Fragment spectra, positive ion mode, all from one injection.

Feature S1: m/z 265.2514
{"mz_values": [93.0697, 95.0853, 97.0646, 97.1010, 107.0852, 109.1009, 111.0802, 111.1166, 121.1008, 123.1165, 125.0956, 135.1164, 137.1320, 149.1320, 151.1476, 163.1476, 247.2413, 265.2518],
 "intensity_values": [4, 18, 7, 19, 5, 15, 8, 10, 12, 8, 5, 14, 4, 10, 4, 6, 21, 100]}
Fragments: 247.2413 C18H31+, 97.1010 C7H13+. The ion is C18H33O+. Likely class: Fatty Acyls. (p = 1.00). Observed at 35.4 min.

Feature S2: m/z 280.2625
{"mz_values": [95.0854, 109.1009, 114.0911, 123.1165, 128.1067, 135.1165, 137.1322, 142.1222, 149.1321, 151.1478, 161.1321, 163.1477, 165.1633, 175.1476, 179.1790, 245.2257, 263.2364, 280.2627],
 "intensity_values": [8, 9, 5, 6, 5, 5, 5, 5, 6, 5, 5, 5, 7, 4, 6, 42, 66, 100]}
Fragments: 263.2364 C18H31O+, 245.2257 C18H29+, 109.1009 C8H13+. The ion is C18H34NO+. Likely class: Fatty Acyls. (p = 1.00). Observed at 29.5 min.

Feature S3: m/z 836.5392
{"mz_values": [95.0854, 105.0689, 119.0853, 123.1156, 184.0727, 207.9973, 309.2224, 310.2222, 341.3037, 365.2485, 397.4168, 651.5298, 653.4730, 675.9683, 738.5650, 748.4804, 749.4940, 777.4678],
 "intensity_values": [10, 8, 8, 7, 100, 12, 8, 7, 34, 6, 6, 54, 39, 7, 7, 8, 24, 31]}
[M+H]+ of PS 40:6, C46H78NO10P (rule-based lipid annotation). Only the total of carbons and double bonds is known. Observed at 35.1 min.

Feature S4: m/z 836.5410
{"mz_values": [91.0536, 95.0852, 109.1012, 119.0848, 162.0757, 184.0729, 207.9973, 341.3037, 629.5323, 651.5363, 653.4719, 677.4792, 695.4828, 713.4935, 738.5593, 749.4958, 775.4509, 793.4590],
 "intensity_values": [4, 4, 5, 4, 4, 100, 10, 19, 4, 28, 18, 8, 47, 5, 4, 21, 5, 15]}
Main product ions: 695.4828 C36H72O10P+, 677.4792 C43H65O6+, 653.4719 C34H70O9P+, 341.3037 C21H41O3+, 184.0729 C5H15NO4P+, 109.1012 C8H13+. [M+H]+ of PS 40:6, C46H78NO10P. (p = 0.91). Observed at 31.9 min.

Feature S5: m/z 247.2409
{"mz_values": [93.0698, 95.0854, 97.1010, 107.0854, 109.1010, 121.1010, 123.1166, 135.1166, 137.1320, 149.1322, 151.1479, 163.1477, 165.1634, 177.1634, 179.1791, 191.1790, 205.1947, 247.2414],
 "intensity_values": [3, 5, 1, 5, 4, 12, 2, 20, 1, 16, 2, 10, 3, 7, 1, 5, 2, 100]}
Main product ions: 149.1322 C11H17+, 135.1166 C10H15+, 121.1010 C9H13+. The ion is C18H31+. (p = 1.00). Observed at 32.8 min.

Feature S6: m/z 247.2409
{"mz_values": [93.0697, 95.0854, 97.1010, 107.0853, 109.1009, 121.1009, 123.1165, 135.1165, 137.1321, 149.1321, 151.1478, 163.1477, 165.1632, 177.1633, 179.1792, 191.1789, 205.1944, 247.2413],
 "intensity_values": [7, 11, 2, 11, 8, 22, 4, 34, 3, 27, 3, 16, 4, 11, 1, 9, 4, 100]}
Assigned ions: 163.1477 C12H19+, 149.1321 C11H17+, 135.1165 C10H15+, 121.1009 C9H13+, 107.0853 C8H11+, 95.0854 C7H11+. The ion is C18H31+. (p = 1.00). Observed at 35.0 min.

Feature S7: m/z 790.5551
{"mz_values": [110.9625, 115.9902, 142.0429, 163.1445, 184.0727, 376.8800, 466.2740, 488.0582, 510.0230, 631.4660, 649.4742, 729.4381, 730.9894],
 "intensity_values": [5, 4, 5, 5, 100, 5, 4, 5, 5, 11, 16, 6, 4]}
Peaks explained: 631.4660 C35H68O7P+, 184.0727 C5H15NO4P+. The ion is C42H81NO10P+. Likely class: Glycerophospholipids. (p = 0.93). Observed at 35.2 min.

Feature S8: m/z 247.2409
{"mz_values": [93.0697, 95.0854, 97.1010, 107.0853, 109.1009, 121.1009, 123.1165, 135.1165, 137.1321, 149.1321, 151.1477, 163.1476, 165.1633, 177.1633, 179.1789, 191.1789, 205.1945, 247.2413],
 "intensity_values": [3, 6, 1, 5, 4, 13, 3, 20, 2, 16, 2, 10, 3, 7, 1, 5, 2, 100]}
The ion is C18H31+. (p = 1.00). Observed at 29.5 min.

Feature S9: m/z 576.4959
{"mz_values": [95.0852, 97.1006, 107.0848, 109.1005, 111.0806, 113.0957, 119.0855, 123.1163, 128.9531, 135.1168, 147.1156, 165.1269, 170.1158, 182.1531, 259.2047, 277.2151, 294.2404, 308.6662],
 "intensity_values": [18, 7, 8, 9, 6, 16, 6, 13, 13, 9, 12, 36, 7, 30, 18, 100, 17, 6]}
The ion is C36H66NO4+. (p = 0.92). Observed at 33.6 min.

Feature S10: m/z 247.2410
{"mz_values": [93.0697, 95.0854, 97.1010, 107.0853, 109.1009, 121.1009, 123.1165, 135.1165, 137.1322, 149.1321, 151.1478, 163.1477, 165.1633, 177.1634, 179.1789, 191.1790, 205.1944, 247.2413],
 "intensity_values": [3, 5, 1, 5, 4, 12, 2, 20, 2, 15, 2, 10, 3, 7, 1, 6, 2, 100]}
Assigned ions: 163.1477 C12H19+, 149.1321 C11H17+, 135.1165 C10H15+, 121.1009 C9H13+. The ion is C18H31+. (p = 1.00). Observed at 33.8 min.

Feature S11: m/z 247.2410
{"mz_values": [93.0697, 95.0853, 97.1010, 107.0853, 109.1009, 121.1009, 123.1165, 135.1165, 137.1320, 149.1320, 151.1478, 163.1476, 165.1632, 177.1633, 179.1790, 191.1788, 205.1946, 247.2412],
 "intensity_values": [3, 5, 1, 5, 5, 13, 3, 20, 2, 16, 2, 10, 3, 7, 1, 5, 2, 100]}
Peaks explained: 191.1788 C14H23+, 177.1633 C13H21+, 163.1476 C12H19+, 149.1320 C11H17+, 135.1165 C10H15+, 121.1009 C9H13+. The ion is C18H31+. (p = 1.00). Observed at 36.1 min.

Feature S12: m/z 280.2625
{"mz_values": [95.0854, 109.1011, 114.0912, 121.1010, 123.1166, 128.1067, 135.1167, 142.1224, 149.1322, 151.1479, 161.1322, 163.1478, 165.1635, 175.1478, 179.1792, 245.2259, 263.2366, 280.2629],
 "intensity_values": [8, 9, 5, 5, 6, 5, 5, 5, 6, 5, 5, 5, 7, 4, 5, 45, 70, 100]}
The ion is C18H34NO+. Likely class: Fatty Acyls. (p = 1.00). Observed at 32.7 min.

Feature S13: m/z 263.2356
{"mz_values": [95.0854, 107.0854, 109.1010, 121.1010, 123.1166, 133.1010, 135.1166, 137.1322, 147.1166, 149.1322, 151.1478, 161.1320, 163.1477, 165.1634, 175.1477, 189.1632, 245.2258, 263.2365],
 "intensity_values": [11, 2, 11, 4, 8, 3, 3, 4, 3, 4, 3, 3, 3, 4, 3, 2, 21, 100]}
The ion is C18H31O+. Likely class: Fatty Acyls. (p = 1.00). Observed at 29.3 min.

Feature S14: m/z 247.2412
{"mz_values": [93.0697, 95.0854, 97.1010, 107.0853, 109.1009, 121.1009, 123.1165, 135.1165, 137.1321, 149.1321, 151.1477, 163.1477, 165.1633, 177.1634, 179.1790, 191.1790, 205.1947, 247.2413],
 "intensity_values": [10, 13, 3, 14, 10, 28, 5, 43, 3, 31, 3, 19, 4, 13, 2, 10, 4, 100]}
The ion is C18H31+. (p = 1.00). Observed at 31.7 min.

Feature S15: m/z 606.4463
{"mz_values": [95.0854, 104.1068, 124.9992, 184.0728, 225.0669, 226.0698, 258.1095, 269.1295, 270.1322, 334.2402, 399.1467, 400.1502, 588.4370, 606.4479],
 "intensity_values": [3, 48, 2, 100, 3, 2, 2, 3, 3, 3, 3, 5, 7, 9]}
Level 3: LPC 24:1 | C32H64NO7P | [M+H]+. Observed at 35.1 min.

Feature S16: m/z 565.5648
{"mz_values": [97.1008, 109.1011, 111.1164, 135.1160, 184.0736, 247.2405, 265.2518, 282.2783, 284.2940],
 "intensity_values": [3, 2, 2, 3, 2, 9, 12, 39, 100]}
Main product ions: 284.2940 C18H38NO+, 282.2783 C18H36NO+, 265.2518 C18H33O+. The ion is C36H73N2O2+. (p = 0.97). Observed at 28.7 min.

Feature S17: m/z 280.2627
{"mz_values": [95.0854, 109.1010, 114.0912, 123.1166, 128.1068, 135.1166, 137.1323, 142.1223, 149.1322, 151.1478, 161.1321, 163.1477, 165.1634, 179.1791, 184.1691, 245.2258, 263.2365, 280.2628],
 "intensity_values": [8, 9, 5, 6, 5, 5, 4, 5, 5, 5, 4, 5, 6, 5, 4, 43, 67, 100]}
The ion is C18H34NO+. Likely class: Fatty Acyls. (p = 1.00). Observed at 34.9 min.

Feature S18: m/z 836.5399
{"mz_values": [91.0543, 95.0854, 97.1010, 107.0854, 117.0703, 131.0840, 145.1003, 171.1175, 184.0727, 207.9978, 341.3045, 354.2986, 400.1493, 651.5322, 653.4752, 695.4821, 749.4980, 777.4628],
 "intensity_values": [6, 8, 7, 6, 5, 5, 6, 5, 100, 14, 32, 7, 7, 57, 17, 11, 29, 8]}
Peaks explained: 695.4821 C36H72O10P+, 400.1493 C18H27NO7P+, 354.2986 C21H40NO3+, 341.3045 C21H41O3+, 97.1010 C7H13+, 95.0854 C7H11+. Fragments are those of a phosphatidylserine. Mass fits PS 40:6, C46H78NO10P, as [M+H]+. Observed at 34.1 min.

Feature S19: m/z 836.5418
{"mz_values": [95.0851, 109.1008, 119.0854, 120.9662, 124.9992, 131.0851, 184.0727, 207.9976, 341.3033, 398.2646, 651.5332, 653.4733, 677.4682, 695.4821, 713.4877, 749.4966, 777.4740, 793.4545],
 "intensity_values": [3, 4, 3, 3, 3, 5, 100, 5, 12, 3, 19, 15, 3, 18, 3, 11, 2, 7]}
[M+H]+ of PS 40:6, C46H78NO10P. (p = 0.92). Observed at 30.8 min.

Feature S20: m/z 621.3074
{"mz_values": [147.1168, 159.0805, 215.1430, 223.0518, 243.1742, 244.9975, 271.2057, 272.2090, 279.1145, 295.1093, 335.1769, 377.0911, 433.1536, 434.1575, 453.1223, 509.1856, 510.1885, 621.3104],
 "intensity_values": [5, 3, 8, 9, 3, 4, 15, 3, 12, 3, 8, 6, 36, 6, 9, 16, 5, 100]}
Likely formula C33H50O7P2 ([M+H]+, ion C33H51O7P2+). Likely class: Benzene and substituted derivatives. (p = 0.94). Observed at 35.4 min.
Candidates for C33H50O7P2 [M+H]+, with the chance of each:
  CC(C)(C)c1ccc(OP2OCC3(CO2)COP(=O)(Oc2ccc(C(C)(C)C)cc2C(C)(C)C)OC3)c(C(C)(C)C)c1 (30%)
  CC(C)(C)c1ccc(OP2(=O)OCC3(CO2)COP(=O)(c2ccc(C(C)(C)C)cc2C(C)(C)C)OC3)c(C(C)(C)C)c1 (in silico) (4%)
  none of these (66%)

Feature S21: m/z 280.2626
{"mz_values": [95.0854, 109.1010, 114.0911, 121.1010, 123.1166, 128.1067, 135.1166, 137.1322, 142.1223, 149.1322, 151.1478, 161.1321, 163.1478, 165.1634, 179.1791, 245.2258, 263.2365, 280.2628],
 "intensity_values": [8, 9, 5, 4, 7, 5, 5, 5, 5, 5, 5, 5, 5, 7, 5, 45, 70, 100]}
Peaks explained: 263.2365 C18H31O+, 245.2258 C18H29+, 109.1010 C8H13+. The ion is C18H34NO+. Likely class: Fatty Acyls. (p = 1.00). Observed at 33.8 min.

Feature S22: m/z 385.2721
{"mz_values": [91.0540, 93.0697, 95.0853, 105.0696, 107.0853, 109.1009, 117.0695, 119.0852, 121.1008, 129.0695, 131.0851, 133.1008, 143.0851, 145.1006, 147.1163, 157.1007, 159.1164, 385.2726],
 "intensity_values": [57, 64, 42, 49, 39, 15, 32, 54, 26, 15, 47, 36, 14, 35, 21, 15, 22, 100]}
The ion is C25H37O3+. (p = 1.00). Observed at 34.9 min.

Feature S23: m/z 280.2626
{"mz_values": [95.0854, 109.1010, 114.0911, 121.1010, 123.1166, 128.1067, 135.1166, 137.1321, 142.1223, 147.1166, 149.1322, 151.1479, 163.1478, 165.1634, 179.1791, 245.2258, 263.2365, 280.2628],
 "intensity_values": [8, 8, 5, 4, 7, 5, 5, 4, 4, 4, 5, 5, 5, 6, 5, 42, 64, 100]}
The ion is C18H34NO+. Likely class: Fatty Acyls. (p = 1.00). Observed at 30.5 min.

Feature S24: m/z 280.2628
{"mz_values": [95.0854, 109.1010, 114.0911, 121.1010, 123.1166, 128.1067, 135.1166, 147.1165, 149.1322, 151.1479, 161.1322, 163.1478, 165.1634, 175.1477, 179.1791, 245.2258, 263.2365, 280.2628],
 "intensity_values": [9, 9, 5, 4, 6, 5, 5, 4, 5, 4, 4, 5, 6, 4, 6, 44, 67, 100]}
The ion is C18H34NO+. Likely class: Fatty Acyls. (p = 1.00). Observed at 31.6 min.

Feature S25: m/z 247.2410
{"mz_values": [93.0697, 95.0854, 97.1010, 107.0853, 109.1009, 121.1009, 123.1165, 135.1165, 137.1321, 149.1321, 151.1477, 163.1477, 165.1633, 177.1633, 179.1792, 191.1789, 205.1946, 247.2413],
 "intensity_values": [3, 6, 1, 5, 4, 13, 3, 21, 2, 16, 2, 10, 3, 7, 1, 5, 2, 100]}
The ion is C18H31+. (p = 1.00). Observed at 30.6 min.

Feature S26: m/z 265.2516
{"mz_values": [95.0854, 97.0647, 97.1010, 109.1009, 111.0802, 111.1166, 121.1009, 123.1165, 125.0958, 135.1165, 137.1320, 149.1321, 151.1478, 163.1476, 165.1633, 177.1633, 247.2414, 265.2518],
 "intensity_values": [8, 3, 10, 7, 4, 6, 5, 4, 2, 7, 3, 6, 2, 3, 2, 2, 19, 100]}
The ion is C18H33O+. Likely class: Fatty Acyls. (p = 1.00). Observed at 30.0 min.

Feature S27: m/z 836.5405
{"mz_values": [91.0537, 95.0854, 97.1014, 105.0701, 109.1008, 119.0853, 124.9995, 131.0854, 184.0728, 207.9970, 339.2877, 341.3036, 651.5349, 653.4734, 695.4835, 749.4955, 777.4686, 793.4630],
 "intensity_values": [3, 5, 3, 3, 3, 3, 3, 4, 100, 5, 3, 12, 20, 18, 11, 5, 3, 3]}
[M+H]+ of PS 40:6, C46H78NO10P. (p = 0.92). Observed at 29.8 min.

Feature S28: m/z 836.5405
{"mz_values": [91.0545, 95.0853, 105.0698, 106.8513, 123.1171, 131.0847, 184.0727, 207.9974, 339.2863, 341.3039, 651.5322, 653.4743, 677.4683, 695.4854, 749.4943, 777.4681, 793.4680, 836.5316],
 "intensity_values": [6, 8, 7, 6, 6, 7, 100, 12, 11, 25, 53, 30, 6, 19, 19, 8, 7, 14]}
Lipid: PS 40:6 (C46H78NO10P, [M+H]+). Sum composition; the individual chains are not resolved. Observed at 33.0 min.

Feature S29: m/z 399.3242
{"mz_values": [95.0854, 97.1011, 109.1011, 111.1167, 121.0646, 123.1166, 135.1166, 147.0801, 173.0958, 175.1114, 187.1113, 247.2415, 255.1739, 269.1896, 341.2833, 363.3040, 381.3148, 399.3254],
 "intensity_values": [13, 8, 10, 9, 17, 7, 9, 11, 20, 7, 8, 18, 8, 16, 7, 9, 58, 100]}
Fragment formulas: 381.3148 C27H41O+, 247.2415 C18H31+, 173.0958 C12H13O+. Tentative composition C27H43O2+. Likely class: Steroids and steroid derivatives. (p = 0.78). Observed at 34.3 min.

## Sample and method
Organism: Mus musculus
Mass spectrometer: LTQ Orbitrap Velos
Sample: strain: C57BL/6J; extract: MPLEx chloroform/methanol, lipid phase; treatment: wild-type West Nile virus; material: brain cortex; method: LC-MS/MS lipidomics, positive mode, C18 150 mm; time: 6 days
Title: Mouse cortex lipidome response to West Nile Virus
Tags: omics, lipidomics, WNV
Accession: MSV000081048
